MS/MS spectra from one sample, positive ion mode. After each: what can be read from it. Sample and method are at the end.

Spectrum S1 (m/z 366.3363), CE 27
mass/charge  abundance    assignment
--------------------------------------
81.0695      101          C6H9+
83.0851      29
95.0850      122          C7H11+
109.1005     72           C8H13+
123.1160     38
307.2608     1000         C20H35O2+ loss of C3H9N
366.3340     383          C23H44NO2+ (precursor)
ID: Ion formula C23H44NO2+; adduct and structure open. RT 2.5 min.

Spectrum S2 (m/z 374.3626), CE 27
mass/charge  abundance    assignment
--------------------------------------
88.0752      11
102.0907     7
312.3238     272          C20H42NO+ loss of C2H6O2
356.3496     24           C22H46NO2+ loss of H2O
374.3602     1000         C22H48NO3+ (precursor)
ID: Likely formula C22H47NO3 ([M+H]+, ion C22H48NO3+). RT 2.6 min.
Chance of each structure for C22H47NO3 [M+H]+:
0.41 2-[hexadecyl-[2-(2-hydroxyethoxy)ethyl]amino]ethanol, CCCCCCCCCCCCCCCCN(CCO)CCOCCO
0.59 something else

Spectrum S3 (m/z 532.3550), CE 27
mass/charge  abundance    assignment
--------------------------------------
104.1062     23
184.0716     27
319.1072     57           C17H20O4P+
375.1693     1000         C21H28O4P+
431.2315     714          C25H36O4P+
473.2521     29
487.2938     347          C29H44O4P+ loss of C2H7N
532.3521     177          C31H51NO4P+ (precursor)
ID: Ion C31H51NO4P+; neutral C31H50NO4P, RDBE 8; structure open. RT 2.7 min.

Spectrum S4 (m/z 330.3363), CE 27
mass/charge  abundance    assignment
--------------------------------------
88.0753      16
102.0908     6
106.0857     24
312.3239     42           C20H42NO+ loss of H2O
330.3344     1000         C20H44NO2+ (precursor)
ID: Ion formula C20H44NO2+; adduct and structure open. RT 2.8 min.

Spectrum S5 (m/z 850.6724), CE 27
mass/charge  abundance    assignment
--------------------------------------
86.0958      41           C5H12N+
104.1064     180          C5H14NO+
184.0720     1000         C5H15NO4P+
185.0758     122
406.3760     24
446.2772     24
483.2477     23
502.3275     45           C26H49NO6P+
503.3281     36
509.2765     79
510.2794     51
520.3355     184          C26H51NO7P+
521.3393     213
667.4515     22
691.7893     24
696.5940     24
722.1122     22
808.4668     25
ID: [M+H]+ of PC O-42:5, C50H92NO7P (rule-based lipid annotation). RT 2.8 min.

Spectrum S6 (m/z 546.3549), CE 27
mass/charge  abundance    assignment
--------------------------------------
89.0592      32
104.1064     26
120.9653     20
133.0851     46
184.0720     1000         C5H15NO4P+
207.9966     118
291.2296     29
339.2869     54           C21H39O3+
441.2341     20
459.2455     55
ID: Fragments are those of a lysophosphatidylcholine. Mass fits LPC 20:3, C28H52NO7P, as [M+H]+. The chain is known only by its carbons and double bonds. RT 2.8 min.

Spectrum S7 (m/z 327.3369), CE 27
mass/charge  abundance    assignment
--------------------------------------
95.0851      25
239.2348     29
286.3085     131          C18H40NO+ loss of C2H3N
310.3081     1000         C20H40NO+ loss of NH3
327.3346     268          C20H43N2O+ (precursor)
ID: Likely formula C20H42N2O ([M+H]+, ion C20H43N2O+). RT 3.0 min.
Chance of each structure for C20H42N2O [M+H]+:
0.15 NCCCCCCCCCCCCCCCCCCCC(N)=O (in silico)
0.06 N-(2-aminoethyl)octadecanamide, CCCCCCCCCCCCCCCCCC(=O)NCCN
0.79 something else

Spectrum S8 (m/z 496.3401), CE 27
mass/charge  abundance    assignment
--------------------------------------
184.0721     1000         C5H15NO4P+
ID: Ion formula C24H51NO7P+; adduct and structure open. Class: Glycerophospholipids. RT 3.0 min.

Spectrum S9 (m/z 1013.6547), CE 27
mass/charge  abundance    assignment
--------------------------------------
80.8906      33
86.0959      72           C5H12N+
104.1060     58           C5H14NO+
146.9808     294          C2H5NaO4P+
148.8266     50
148.8386     91
148.8488     52
148.8602     54
155.1703     32
162.9682     30
168.1917     31
305.7814     34
313.2709     167          C19H37O3+
322.2964     36
375.4584     38
459.2449     884
518.3184     1000         C24H50NNaO7P+
944.6562     37
ID: Ion formula C48H100N2NaO14P2+; adduct and structure open. Class: Glycerophospholipids. RT 3.0 min.

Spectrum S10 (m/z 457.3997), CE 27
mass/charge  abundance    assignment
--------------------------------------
112.0751     7
116.0699     124          C5H10NO2+
158.0801     65           C7H12NO3+
175.1429     6
282.2770     6
354.3343     5
380.3132     80           C23H42NO3+ loss of C3H11NO
398.3236     219          C23H44NO4+ loss of C3H9N
457.3968     1000         C26H53N2O4+ (precursor)
ID: Ion formula C26H53N2O4+; adduct and structure open. RT 3.0 min.

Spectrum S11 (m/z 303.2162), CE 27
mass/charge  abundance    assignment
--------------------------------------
89.0229      1000         C3H5O3+
145.0849     95           C7H13O3+
ID: Ion formula C16H31O5+; adduct and structure open. RT 3.0 min.

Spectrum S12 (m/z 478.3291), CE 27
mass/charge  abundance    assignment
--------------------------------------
81.0695      32
95.0850      39
109.1005     27
263.2349     24
306.2769     35
337.2712     1000         C21H37O3+
478.3257     26           C26H49KNO4+ (precursor)
ID: Ion formula C26H49KNO4+; adduct and structure open. This ion alone may not settle the call. RT 3.0 min.

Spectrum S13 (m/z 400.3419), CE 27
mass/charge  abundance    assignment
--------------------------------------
85.0280      934          C4H5O2+
88.0752      23
144.1010     35
239.2352     60           C16H31O+
297.2960     19
338.3393     230          C22H44NO+ loss of CH2O3
341.2663     170          C20H37O4+ loss of C3H9N
382.3652     20
400.3397     1000         C23H46NO4+ (precursor)
ID: Fragments are those of a acylcarnitine. Mass fits CAR 16:0, C23H45NO4, as [M+H]+. RT 3.1 min.

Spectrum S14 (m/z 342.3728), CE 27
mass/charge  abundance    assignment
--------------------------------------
174.1840     10           C10H24NO+
230.2463     8            C14H32NO+
324.3609     6            C22H46N+ loss of H2O
342.3704     1000         C22H48NO+ (precursor)
ID: Ion formula C22H48NO+; adduct and structure open. RT 3.1 min.

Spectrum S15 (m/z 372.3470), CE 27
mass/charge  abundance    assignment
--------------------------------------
87.0436      364          C4H7O2+
94.8687      17
102.0906     18
105.1447     20
135.1362     24
176.2199     18
283.2618     36           C18H35O2+ loss of C4H11NO
286.3085     60           C18H40NO+ loss of C4H6O2
310.3079     60           C20H40NO+ loss of C2H6O2
312.3238     525          C20H42NO+ loss of C2H4O2
331.2221     26
372.3445     1000         C22H46NO3+ (precursor)
ID: Ion formula C22H46NO3+; adduct and structure open. RT 3.2 min.
Chance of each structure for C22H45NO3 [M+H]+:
0.12 CCCCCCCCCCCCCCCCN(CCO)CCOC(C)=O (in silico)
0.88 something else

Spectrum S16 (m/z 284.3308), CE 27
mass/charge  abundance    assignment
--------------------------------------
83.0852      8            C6H11+
103.9915     7
195.7802     7
240.2668     12           C16H34N+ loss of C3H8
284.3291     1000         C19H42N+ (precursor)
ID: Ion formula C19H42N+; adduct and structure open. Class: Organonitrogen compounds. RT 3.2 min.

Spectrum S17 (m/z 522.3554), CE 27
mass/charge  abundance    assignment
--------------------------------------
184.0721     1000         C5H15NO4P+
ID: Ion formula C26H53NO7P+; adduct and structure open. RT 3.3 min.

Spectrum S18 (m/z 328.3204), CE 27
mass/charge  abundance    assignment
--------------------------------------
100.0752     56           C5H10NO+
310.3081     1000         C20H40NO+ loss of H2O
328.3186     248          C20H42NO2+ (precursor)
ID: Likely formula C20H41NO2 ([M+H]+, ion C20H42NO2+). RT 3.4 min.

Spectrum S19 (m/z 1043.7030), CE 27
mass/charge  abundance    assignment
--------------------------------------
86.0960      21
184.0721     1000         C5H15NO4P+
504.3417     37
522.3520     182
ID: Ion formula C52H105N2O14P2+; adduct and structure open. RT 3.4 min.

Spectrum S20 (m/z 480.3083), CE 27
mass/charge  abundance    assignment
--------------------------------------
95.0851      22
121.1005     21
135.1160     21
265.2508     24
339.2870     1000         C21H39O3+
ID: LPE 18:1, C23H46NO7P, [M+H]+; lysophosphatidylethanolamine by its class-specific fragments. The chain is known only by its carbons and double bonds. RT 3.4 min.

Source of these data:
Organism: Helicoverpa armigera
MS platform: Thermo Fusion Tribrid Orbitrap
This injection: treatment: artificial diet (control); method: positive mode; medium: artificial diet; time: late response (48 h); material: whole larvae; sample source: Late
Dataset: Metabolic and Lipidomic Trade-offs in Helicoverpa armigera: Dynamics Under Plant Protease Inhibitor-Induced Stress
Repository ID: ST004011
